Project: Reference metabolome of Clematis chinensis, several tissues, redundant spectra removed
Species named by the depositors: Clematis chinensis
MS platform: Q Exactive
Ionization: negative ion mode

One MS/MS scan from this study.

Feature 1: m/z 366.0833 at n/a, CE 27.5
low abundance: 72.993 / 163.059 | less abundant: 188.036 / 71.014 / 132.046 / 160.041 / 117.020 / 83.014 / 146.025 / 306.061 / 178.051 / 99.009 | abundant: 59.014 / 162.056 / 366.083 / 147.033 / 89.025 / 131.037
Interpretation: C16H16NO9-; most likely C16H17NO9 as [M-H]-. No structure assigned. Confidence 0.93.
